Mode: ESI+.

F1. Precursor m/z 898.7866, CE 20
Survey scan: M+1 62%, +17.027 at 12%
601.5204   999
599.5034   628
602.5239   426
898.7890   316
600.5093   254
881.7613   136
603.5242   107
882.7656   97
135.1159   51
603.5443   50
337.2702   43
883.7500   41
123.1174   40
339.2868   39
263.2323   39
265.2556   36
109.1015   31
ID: Level 3: TG 54:5 | C57H100O6 | [M+NH4]+. Sum composition; the individual chains are not resolved. Observed at 501 s.
Assigned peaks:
  898.7890 = C57H104NO6+ (precursor)
  881.7613 = C57H101O6+ (NH3 lost)
  601.5204 = C39H69O4+
  599.5034 = C39H67O4+
  123.1174 = C9H15+

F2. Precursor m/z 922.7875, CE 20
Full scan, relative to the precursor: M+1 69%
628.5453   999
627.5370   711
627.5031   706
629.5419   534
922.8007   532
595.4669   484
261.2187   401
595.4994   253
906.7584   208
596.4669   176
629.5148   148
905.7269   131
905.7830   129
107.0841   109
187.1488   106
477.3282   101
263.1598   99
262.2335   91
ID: The ion is C59H104NO6+. Confidence 0.96. Observed at 497 s.
Assigned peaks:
  906.7584 = C58H100NO6+ (CH4 lost)
  629.5148 = C40H69O5+
  628.5453 = C37H74NO6+
  627.5370 = C41H71O4+
  596.4669 = C38H62NO4+
  595.4669 = C39H63O4+
  187.1488 = C14H19+
  107.0841 = C8H11+

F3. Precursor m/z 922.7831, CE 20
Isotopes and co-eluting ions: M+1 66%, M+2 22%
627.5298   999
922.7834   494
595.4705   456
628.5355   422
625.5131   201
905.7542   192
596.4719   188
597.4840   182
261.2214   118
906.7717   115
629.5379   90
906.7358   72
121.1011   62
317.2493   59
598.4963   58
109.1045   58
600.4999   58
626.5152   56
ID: Lipid: TG 56:7 (C59H100O6, [M+NH4]+). Observed at 491 s.
Assigned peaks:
  922.7834 = C59H104NO6+ (precursor)
  905.7542 = C59H101O6+ (NH3 lost)
  627.5298 = C41H71O4+
  600.4999 = C38H66NO4+
  597.4840 = C39H65O4+
  595.4705 = C39H63O4+
  317.2493 = C21H33O2+
  261.2214 = C18H29O+

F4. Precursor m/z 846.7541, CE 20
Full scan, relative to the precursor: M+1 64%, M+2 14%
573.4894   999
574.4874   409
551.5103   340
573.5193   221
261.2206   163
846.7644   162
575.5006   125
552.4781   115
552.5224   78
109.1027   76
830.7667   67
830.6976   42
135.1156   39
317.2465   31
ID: Ion C53H100NO6+, likely [M+NH4]+ of C53H96O6; structure open. Class: Glycerolipids. Confidence 0.95. Observed at 499 s.
Assigned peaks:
  575.5006 = C37H67O4+
  573.5193 = C38H69O3+
  573.4894 = C37H65O4+
  261.2206 = C18H29O+

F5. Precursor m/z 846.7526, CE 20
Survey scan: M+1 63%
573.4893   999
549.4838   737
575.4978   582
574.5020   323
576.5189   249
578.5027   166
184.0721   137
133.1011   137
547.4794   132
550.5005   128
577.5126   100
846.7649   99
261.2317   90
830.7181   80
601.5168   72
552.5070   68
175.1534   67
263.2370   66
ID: The ion is C53H100NO6+. Confidence 0.98. Observed at 494 s.
Assigned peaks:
  830.7181 = C52H96NO6+ (CH4 lost)
  601.5168 = C39H69O4+
  576.5189 = C33H70NO6+
  574.5020 = C33H68NO6+
  573.4893 = C37H65O4+
  549.4838 = C35H65O4+
  263.2370 = C18H31O+
  133.1011 = C10H13+

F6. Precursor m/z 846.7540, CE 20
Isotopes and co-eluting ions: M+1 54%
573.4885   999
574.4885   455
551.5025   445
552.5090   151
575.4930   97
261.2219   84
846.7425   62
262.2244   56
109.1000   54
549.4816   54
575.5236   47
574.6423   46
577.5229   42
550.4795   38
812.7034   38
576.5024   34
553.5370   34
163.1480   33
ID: triacylglycerol; TG 50:3; C53H96O6; [M+NH4]+. Observed at 495 s.
Assigned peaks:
  577.5229 = C37H69O4+
  575.5236 = C34H71O6+
  573.4885 = C37H65O4+
  551.5025 = C35H67O4+
  261.2219 = C18H29O+
  109.1000 = C8H13+

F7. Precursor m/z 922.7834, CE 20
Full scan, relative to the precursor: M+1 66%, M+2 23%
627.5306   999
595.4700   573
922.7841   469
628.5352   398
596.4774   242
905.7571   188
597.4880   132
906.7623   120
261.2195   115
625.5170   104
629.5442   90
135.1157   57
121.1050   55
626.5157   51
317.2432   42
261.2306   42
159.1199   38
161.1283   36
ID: [M+NH4]+ of TG 56:7, C59H100O6 (rule-based lipid annotation). Only the total of carbons and double bonds is known. Observed at 492 s.
Assigned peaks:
  922.7841 = C59H104NO6+ (precursor)
  905.7571 = C59H101O6+ (NH3 lost)
  627.5306 = C41H71O4+
  626.5157 = C40H68NO4+
  625.5170 = C41H69O4+
  597.4880 = C39H65O4+
  595.4700 = C39H63O4+
  261.2195 = C18H29O+

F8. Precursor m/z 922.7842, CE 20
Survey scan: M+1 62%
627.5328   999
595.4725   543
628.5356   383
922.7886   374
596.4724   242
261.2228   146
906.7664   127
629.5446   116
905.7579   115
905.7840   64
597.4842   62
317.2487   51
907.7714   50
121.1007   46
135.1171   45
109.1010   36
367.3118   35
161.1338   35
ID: [M+NH4]+ of TG 56:7, C59H100O6 (rule-based lipid annotation). Observed at 494 s.
Assigned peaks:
  922.7886 = C59H104NO6+ (precursor)
  905.7579 = C59H101O6+ (NH3 lost)
  629.5446 = C41H73O4+
  627.5328 = C41H71O4+
  597.4842 = C39H65O4+
  595.4725 = C39H63O4+
  317.2487 = C21H33O2+
  261.2228 = C18H29O+

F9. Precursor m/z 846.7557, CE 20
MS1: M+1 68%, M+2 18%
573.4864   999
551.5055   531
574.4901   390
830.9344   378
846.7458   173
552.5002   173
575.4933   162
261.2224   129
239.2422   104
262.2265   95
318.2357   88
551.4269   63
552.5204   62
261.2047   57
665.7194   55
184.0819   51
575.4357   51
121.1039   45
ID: Lipid: TG 50:3 (C53H96O6, [M+NH4]+). Sum composition; the individual chains are not resolved. Observed at 501 s.
Assigned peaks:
  846.7458 = C53H100NO6+ (precursor)
  665.7194 = C45H93O2+ (C8H7NO4 lost)
  573.4864 = C37H65O4+
  552.5002 = C34H66NO4+
  551.5055 = C35H67O4+
  551.4269 = C33H59O6+
  261.2224 = C18H29O+
  261.2047 = C14H29O4+
  184.0819 = C5H14NO6+

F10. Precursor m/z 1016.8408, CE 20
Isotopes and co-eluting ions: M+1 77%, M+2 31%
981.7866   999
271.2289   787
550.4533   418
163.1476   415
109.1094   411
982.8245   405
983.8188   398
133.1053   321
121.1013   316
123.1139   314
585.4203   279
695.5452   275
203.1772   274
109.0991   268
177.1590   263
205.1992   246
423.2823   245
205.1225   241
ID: No confident match or formula. Observed at 489 s.

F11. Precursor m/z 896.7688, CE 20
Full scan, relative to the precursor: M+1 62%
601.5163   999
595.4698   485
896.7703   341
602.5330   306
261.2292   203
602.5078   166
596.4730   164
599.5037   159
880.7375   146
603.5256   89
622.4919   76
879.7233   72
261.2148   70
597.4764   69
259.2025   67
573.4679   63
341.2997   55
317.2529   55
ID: The ion is C57H102NO6+. Class: Glycerolipids. Confidence 0.96. Observed at 491 s.
Assigned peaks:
  896.7703 = C57H102NO6+ (precursor)
  880.7375 = C56H98NO6+ (CH4 lost)
  602.5330 = C35H72NO6+
  601.5163 = C39H69O4+
  599.5037 = C39H67O4+
  595.4698 = C39H63O4+

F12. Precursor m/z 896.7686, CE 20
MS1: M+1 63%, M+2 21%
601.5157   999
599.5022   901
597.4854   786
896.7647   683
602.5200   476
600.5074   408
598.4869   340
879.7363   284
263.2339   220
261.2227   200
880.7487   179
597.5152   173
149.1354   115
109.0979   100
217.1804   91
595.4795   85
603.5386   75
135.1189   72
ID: The ion is C57H102NO6+. Class: Glycerolipids. Confidence 1.00. Observed at 488 s.
Assigned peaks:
  896.7647 = C57H102NO6+ (precursor)
  879.7363 = C57H99O6+ (NH3 lost)
  601.5157 = C39H69O4+
  599.5022 = C39H67O4+
  597.4854 = C39H65O4+
  261.2227 = C18H29O+
  217.1804 = C12H25O3+

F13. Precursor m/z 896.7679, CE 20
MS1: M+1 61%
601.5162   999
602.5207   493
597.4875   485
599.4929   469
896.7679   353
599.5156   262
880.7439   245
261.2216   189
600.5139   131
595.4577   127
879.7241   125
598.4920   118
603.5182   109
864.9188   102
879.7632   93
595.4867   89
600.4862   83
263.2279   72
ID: The ion is C57H102NO6+. Confidence 0.99. Observed at 489 s.
Assigned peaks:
  896.7679 = C57H102NO6+ (precursor)
  880.7439 = C56H98NO6+ (CH4 lost)
  601.5162 = C39H69O4+
  597.4875 = C39H65O4+
  261.2216 = C18H29O+

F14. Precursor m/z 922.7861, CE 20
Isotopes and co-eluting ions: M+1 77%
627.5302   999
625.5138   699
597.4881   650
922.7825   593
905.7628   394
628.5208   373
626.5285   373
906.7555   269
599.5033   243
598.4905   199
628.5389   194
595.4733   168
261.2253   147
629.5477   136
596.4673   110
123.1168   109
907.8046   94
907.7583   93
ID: The ion is C59H104NO6+. Confidence 0.97. Observed at 489 s.
Assigned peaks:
  922.7825 = C59H104NO6+ (precursor)
  906.7555 = C58H100NO6+ (CH4 lost)
  905.7628 = C59H101O6+ (NH3 lost)
  629.5477 = C41H73O4+
  627.5302 = C41H71O4+
  625.5138 = C41H69O4+
  599.5033 = C39H67O4+
  597.4881 = C39H65O4+
  596.4673 = C38H62NO4+
  595.4733 = C39H63O4+
  123.1168 = C9H15+

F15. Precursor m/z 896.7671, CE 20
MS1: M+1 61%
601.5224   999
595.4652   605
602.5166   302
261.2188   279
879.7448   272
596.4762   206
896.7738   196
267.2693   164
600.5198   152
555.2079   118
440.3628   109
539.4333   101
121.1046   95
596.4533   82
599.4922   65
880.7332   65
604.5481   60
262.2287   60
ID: The ion is C57H102NO6+. Confidence 0.99. Observed at 492 s.
Assigned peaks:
  896.7738 = C57H102NO6+ (precursor)
  880.7332 = C56H98NO6+ (CH4 lost)
  879.7448 = C57H99O6+ (NH3 lost)
  602.5166 = C38H68NO4+
  601.5224 = C39H69O4+
  600.5198 = C35H70NO6+
  267.2693 = C18H35O+

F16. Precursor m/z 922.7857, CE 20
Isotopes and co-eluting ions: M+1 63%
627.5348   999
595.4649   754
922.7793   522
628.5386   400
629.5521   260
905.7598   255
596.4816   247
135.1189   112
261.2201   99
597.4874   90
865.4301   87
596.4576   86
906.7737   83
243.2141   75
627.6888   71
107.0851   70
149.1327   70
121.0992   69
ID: triacylglycerol; TG 56:7; C59H100O6; [M+NH4]+. Observed at 496 s.
Assigned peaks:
  922.7793 = C59H104NO6+ (precursor)
  905.7598 = C59H101O6+ (NH3 lost)
  629.5521 = C41H73O4+
  627.5348 = C41H71O4+
  261.2201 = C18H29O+
  149.1327 = C11H17+
  107.0851 = C8H11+

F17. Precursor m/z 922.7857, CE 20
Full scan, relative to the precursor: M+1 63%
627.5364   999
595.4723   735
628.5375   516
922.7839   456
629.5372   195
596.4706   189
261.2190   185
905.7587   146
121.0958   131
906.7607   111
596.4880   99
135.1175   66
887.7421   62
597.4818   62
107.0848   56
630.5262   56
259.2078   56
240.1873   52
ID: [M+NH4]+ of TG 56:7, C59H100O6 (rule-based lipid annotation). Observed at 495 s.
Assigned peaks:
  922.7839 = C59H104NO6+ (precursor)
  906.7607 = C58H100NO6+ (CH4 lost)
  905.7587 = C59H101O6+ (NH3 lost)
  887.7421 = C59H99O5+ (H2O + NH3 lost)
  627.5364 = C41H71O4+
  596.4880 = C35H66NO6+
  596.4706 = C38H62NO4+
  595.4723 = C39H63O4+
  261.2190 = C18H29O+
  107.0848 = C8H11+

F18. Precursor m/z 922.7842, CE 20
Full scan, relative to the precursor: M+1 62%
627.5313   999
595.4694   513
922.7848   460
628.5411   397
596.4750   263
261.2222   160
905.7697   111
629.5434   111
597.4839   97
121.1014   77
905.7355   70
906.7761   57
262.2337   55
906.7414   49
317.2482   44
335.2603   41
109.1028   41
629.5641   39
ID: Level 3: TG 56:7 | C59H100O6 | [M+NH4]+. Only the total of carbons and double bonds is known. Observed at 493 s.
Assigned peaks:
  922.7848 = C59H104NO6+ (precursor)
  627.5313 = C41H71O4+
  597.4839 = C39H65O4+
  595.4694 = C39H63O4+
  317.2482 = C21H33O2+
  261.2222 = C18H29O+

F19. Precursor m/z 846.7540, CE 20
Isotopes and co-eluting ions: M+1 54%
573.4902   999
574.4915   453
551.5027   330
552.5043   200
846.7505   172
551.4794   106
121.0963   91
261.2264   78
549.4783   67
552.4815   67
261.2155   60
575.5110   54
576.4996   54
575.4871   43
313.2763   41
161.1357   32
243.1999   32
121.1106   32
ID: Level 3: TG 50:3 | C53H96O6 | [M+NH4]+. Observed at 496 s.
Assigned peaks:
  846.7505 = C53H100NO6+ (precursor)
  576.4996 = C36H66NO4+
  573.4902 = C37H65O4+
  551.5027 = C35H67O4+

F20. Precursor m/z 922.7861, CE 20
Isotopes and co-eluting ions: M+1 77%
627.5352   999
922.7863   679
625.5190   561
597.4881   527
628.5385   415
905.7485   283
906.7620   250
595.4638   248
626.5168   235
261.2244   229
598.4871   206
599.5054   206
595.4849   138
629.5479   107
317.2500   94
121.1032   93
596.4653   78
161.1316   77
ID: The ion is C59H104NO6+. Confidence 0.99. Observed at 490 s.
Assigned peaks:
  922.7863 = C59H104NO6+ (precursor)
  629.5479 = C41H73O4+
  627.5352 = C41H71O4+
  626.5168 = C40H68NO4+
  625.5190 = C41H69O4+
  599.5054 = C39H67O4+
  598.4871 = C38H64NO4+
  597.4881 = C39H65O4+
  161.1316 = C12H17+

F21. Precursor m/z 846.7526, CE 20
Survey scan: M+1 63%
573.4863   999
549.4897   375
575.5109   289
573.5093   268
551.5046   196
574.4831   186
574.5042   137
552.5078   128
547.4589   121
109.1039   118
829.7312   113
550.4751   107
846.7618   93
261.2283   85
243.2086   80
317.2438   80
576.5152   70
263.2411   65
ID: The ion is C53H100NO6+. Confidence 0.96. Observed at 495 s.
Assigned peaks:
  846.7618 = C53H100NO6+ (precursor)
  829.7312 = C53H97O6+ (NH3 lost)
  574.5042 = C33H68NO6+
  574.4831 = C36H64NO4+
  573.5093 = C34H69O6+
  573.4863 = C37H65O4+
  551.5046 = C35H67O4+
  549.4897 = C35H65O4+
  243.2086 = C18H27+

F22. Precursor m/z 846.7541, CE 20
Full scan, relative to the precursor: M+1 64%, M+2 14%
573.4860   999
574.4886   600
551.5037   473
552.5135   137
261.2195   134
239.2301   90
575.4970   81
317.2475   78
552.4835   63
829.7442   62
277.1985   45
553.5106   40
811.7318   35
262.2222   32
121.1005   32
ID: [M+NH4]+ of TG 50:3, C53H96O6 (rule-based lipid annotation). Sum composition; the individual chains are not resolved. Observed at 498 s.
Assigned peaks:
  573.4860 = C37H65O4+
  551.5037 = C35H67O4+
  317.2475 = C21H33O2+
  277.1985 = C14H29O5+
  261.2195 = C18H29O+

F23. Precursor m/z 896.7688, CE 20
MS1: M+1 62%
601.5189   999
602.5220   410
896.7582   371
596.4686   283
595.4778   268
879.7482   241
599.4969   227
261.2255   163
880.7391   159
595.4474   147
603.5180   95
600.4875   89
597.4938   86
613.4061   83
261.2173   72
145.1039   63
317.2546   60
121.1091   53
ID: The ion is C57H102NO6+. Confidence 0.99. Observed at 490 s.
Assigned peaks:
  880.7391 = C56H98NO6+ (CH4 lost)
  879.7482 = C57H99O6+ (NH3 lost)
  601.5189 = C39H69O4+
  596.4686 = C38H62NO4+

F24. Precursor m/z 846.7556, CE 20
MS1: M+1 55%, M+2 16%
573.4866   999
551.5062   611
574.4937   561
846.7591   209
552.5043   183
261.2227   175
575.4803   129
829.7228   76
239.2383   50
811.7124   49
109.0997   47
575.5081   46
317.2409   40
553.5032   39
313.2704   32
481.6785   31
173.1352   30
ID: [M+NH4]+ of TG 50:3, C53H96O6 (rule-based lipid annotation). Observed at 497 s.
Assigned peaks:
  846.7591 = C53H100NO6+ (precursor)
  829.7228 = C53H97O6+ (NH3 lost)
  811.7124 = C53H95O5+ (H2O + NH3 lost)
  573.4866 = C37H65O4+
  551.5062 = C35H67O4+
  261.2227 = C18H29O+
  239.2383 = C16H31O+

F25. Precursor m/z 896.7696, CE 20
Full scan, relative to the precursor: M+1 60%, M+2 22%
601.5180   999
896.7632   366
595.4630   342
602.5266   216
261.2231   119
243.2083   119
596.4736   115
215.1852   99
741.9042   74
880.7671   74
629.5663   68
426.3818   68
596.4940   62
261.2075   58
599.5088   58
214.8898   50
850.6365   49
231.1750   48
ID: The ion is C57H102NO6+. Confidence 0.98. Observed at 494 s.
Assigned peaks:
  896.7632 = C57H102NO6+ (precursor)
  629.5663 = C38H77O6+
  601.5180 = C39H69O4+
  261.2231 = C18H29O+
  261.2075 = C14H29O4+
  231.1750 = C16H23O+

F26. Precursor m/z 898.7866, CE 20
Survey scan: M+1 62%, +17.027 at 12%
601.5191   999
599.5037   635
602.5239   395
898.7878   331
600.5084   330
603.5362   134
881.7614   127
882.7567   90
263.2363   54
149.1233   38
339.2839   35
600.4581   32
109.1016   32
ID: Lipid: TG 54:5 (C57H100O6, [M+NH4]+). Observed at 500 s.
Assigned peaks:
  898.7878 = C57H104NO6+ (precursor)
  882.7567 = C56H100NO6+ (CH4 lost)
  881.7614 = C57H101O6+ (NH3 lost)
  603.5362 = C39H71O4+
  601.5191 = C39H69O4+
  599.5037 = C39H67O4+
  263.2363 = C18H31O+

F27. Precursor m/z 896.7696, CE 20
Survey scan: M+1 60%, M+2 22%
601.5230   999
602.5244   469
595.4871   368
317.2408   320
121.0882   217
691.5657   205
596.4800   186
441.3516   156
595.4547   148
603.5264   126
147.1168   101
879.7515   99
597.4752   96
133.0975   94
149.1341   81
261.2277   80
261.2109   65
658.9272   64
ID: The ion is C57H102NO6+. Confidence 0.98. Observed at 494 s.
Assigned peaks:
  601.5230 = C39H69O4+
  441.3516 = C33H45+
  147.1168 = C11H15+

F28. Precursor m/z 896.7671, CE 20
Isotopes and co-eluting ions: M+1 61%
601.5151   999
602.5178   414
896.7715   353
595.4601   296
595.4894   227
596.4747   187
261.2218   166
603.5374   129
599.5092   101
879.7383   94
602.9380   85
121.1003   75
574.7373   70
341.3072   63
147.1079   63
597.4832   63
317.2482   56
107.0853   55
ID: The ion is C57H102NO6+. Confidence 0.99. Observed at 492 s.
Assigned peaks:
  896.7715 = C57H102NO6+ (precursor)
  879.7383 = C57H99O6+ (NH3 lost)
  601.5151 = C39H69O4+
  597.4832 = C39H65O4+
  595.4894 = C36H67O6+
  317.2482 = C21H33O2+
  261.2218 = C18H29O+
  107.0853 = C8H11+

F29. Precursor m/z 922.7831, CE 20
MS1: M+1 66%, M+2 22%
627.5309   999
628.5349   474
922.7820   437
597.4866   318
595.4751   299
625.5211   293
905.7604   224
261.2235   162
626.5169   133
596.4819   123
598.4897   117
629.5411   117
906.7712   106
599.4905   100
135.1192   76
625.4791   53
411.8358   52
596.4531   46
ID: Lipid: TG 56:7 (C59H100O6, [M+NH4]+). Observed at 490 s.
Assigned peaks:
  922.7820 = C59H104NO6+ (precursor)
  905.7604 = C59H101O6+ (NH3 lost)
  627.5309 = C41H71O4+
  626.5169 = C40H68NO4+
  625.5211 = C41H69O4+
  625.4791 = C40H65O5+
  597.4866 = C39H65O4+
  595.4751 = C39H63O4+

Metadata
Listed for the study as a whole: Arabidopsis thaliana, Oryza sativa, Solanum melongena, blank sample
MS platform: Waters XEVO-G2QTOF
Data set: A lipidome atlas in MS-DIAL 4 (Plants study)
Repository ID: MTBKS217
